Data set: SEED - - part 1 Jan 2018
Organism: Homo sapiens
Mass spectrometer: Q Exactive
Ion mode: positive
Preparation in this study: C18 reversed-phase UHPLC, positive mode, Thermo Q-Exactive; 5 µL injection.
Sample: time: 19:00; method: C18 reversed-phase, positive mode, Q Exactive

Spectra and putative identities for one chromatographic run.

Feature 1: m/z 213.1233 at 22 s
70.065|100.0 = C4H8N+ loss of C6H9NO3
116.071|25.4 = C5H10NO2+ loss of C5H7NO
195.113|3.8
213.123|40.0 = C10H17N2O3+ precursor
What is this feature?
Ion formula C10H17N2O3+; adduct and structure open. Likely class: Carboxylic acids and derivatives. Confidence 1.00.

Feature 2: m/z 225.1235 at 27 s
70.065|5.2 = C4H8N+ loss of C7H9NO3
80.050|2.0
84.081|3.7
100.076|43.2 = C5H10NO+ loss of C6H7NO2
101.060|13.6 = C5H9O2+ loss of C6H8N2O
108.044|43.2 = C6H6NO+ loss of C5H11NO2
112.076|4.2 = C6H10NO+ loss of C5H7NO2
118.086|19.9 = C5H12NO2+ loss of C6H5NO
120.081|7.1 = C8H10N+ loss of C3H7NO3
126.055|8.3 = C6H8NO2+ loss of C5H9NO
207.113|100.0 = C11H15N2O2+ loss of H2O
208.116|6.1
225.123|11.1 = C11H17N2O3+ precursor
Identity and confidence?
Ion C11H17N2O3+, likely [M+H]+ of C11H16N2O3; structure open. Confidence 0.86.

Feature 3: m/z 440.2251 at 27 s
70.065|25.1 = C4H8N+
84.044|3.6 = C4H6NO+
112.087|12.4 = C5H10N3+
115.087|5.9 = C5H11N2O+
116.071|31.5 = C5H10NO2+
127.087|4.7 = C6H11N2O+
173.092|43.8 = C7H13N2O3+
181.097|3.3 = C9H13N2O2+
209.092|9.2 = C10H13N2O3+
240.145|11.4 = C10H18N5O2+
251.114|4.2 = C11H15N4O3+ loss of C7H15N3O3
268.140|22.0 = C11H18N5O3+ loss of C7H12N2O3
343.173|4.3 = C13H23N6O5+ loss of C5H7NO
440.225|100.0 = C18H30N7O6+ precursor
What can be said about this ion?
Ion C18H30N7O6+, likely [M+H]+ of C18H29N7O6; structure open. Confidence 1.00.
Ranked candidates for C18H29N7O6 [M+H]+: N=C(N)NCCCC(NC(=O)C1CCC(=O)N1)C(=O)NCC(=O)N1CCCC1C(=O)O (in silico): 0.21; something else: 0.79

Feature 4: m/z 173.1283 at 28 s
72.045|4.4 = C3H6NO+ loss of C5H11NO
72.081|16.7 = C4H10N+ loss of C4H7NO2
113.107|4.7 = C6H13N2+ loss of C2H4O2
114.091|100.0 = C6H12NO+ from *CCCCNC(C)=O
115.095|2.8
131.118|54.4 = C6H15N2O+ loss of C2H2O
173.128|10.3 = C8H17N2O2+ precursor
Identity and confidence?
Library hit: N-(4-acetamidobutyl)acetamide; C8H16N2O2; [M+H]+; C(C)(=O)NCCCCNC(C)=O.

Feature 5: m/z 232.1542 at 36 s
60.081|9.0 = C3H10N+ loss of C8H12O4
85.028|100.0 = C4H5O2+ loss of C7H17NO2
86.097|2.4
144.102|2.1 = C7H14NO2+ loss of C4H8O2
173.081|15.9 = C8H13O4+ loss of C3H9N
232.154|36.3 = C11H22NO4+ precursor
Best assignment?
CAR 4:0, C11H22NO4, [M]+ (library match).

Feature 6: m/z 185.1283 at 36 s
84.960|2.2
98.060|7.0 = C5H8NO+ loss of C4H9NO
100.076|6.8 = C5H10NO+ loss of C4H7NO
125.107|24.4 = C7H13N2+ loss of C2H4O2
126.091|100.0 = C7H12NO+ loss of C2H5NO
127.095|3.2
143.118|13.4 = C7H15N2O+ loss of C2H2O
185.128|18.3 = C9H17N2O2+ precursor
Which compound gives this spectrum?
Ion formula C9H17N2O2+; adduct and structure open. Confidence 1.00.

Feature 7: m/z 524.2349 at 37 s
70.065|7.0 = C4H8N+
86.096|69.0 = C5H12N+
88.039|6.5 = C3H6NO2+
133.061|18.3 = C4H9N2O3+
136.076|100.0 = C8H10NO+
185.056|5.3 = C7H9N2O4+
213.050|7.6 = C8H9N2O5+
230.077|9.1 = C8H12N3O5+
231.061|17.6 = C8H11N2O6+
248.087|29.6 = C8H14N3O6+
249.160|43.6 = C14H21N2O2+
277.154|11.4 = C15H21N2O3+
279.097|6.9 = C13H15N2O5+
392.181|8.3 = C19H26N3O6+ loss of C4H8N2O3
Which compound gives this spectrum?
Ion C23H34N5O9+, likely [M+H]+ of C23H33N5O9; structure open. Confidence 0.99.

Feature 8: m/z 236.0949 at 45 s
55.935|3.8
56.050|31.0 = C3H6N+ loss of C6H12O4S
98.060|62.7 = C5H8NO+ loss of C4H10O3S
102.055|8.4 = C4H8NO2+ loss of C5H10O2S
131.052|7.0 = C6H11OS+ loss of C3H7NO3
144.065|100.0 = C6H10NO3+ loss of C3H8OS
172.952|12.8
183.912|4.0
190.952|3.4
194.084|9.7 = C7H16NO3S+ loss of C2H2O
201.922|3.9
213.923|20.0
213.940|4.0
218.083|3.3
Which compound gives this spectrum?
Ion C9H18NO4S+, likely [M+H]+ of C9H17NO4S; structure open. Confidence 0.97.
Ranked candidates for C9H17NO4S [M+H]+: 2-acetamido-4-(3-hydroxypropylsulfanyl)butanoic acid, CC(=O)NC(CCSCCCO)C(=O)O: 0.49; something else: 0.51
